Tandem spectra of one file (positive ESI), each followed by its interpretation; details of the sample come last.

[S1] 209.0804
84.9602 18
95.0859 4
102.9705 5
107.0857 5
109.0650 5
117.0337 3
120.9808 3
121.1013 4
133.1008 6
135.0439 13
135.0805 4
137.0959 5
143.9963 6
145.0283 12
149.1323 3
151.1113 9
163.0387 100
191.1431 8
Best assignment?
Formula C11H12O4, ion [M+H]+. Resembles Ethyl caffeate (CCOC(=O)C=Cc1ccc(O)c(O)c1) but not peak for peak; possibly an isomer. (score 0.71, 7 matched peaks). Observed at 2.2 min.
Fragment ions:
  117.0337 = C8H5O+ (loss of C3H8O3)
  135.0439 = C8H7O2+ (loss of C3H6O2)
  145.0283 = C9H5O2+ (loss of C2H8O2)
  163.0387 = C9H7O3+ (loss of C2H6O)

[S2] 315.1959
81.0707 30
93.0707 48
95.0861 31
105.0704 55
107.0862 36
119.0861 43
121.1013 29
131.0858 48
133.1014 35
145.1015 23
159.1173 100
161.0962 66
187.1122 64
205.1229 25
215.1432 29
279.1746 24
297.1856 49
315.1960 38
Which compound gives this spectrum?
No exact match. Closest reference: 7alpha-Hydroxydehydrocostus lactone, C=C1CCC2(O)C(=C)C(=O)OC2C2C(=C)CCC12 ([M+H]+ 247.1329), shifted by +68.0626 (+C5H8). That gives C20H26O3 ([M+H]+). The scaffold is a hypothesis. Observed at 2.3 min.
Fragment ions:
  81.0707 = C6H9+
  93.0707 = C7H9+
  95.0861 = C7H11+
  105.0704 = C8H9+
  107.0862 = C8H11+
  119.0861 = C9H11+
  121.1013 = C9H13+
  131.0858 = C10H11+
  133.1014 = C10H13+
  145.1015 = C11H13+
  159.1173 = C12H15+
  187.1122 = C13H15O+
  215.1432 = C15H19O+
  279.1746 = C20H23O+ (loss of 2 H2O)
  297.1856 = C20H25O2+ (loss of H2O)
  315.1960 = C20H27O3+ (precursor)

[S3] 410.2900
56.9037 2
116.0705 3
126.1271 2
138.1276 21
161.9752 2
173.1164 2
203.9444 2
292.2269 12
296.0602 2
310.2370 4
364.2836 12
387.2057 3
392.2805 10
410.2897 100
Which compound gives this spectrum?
The ion is C23H40NO5+. Estimated probability 0.97. Observed at 2.9 min.
Fragment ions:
  116.0705 = C5H10NO2+
  126.1271 = C8H16N+
  138.1276 = C9H16N+
  292.2269 = C18H30NO2+
  310.2370 = C18H32NO3+
  364.2836 = C22H38NO3+ (loss of CH2O2)
  392.2805 = C23H38NO4+ (loss of H2O)
  410.2897 = C23H40NO5+ (precursor)

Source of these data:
Species: Solanum tuberosum
Acquired on: Orbitrap
Study design: Potato tubers of several cultivars, mock-inoculated or inoculated with the fungus Colletotrichum coccodes, were profiled by untargeted LC-HRMS/MS. The study looks for constitutive and induced resistance-related metabolites linked to quantitative resistance to black dot.
Extract: methanol with 1% acetic acid
Material: tuber skin (periderm)
Accession: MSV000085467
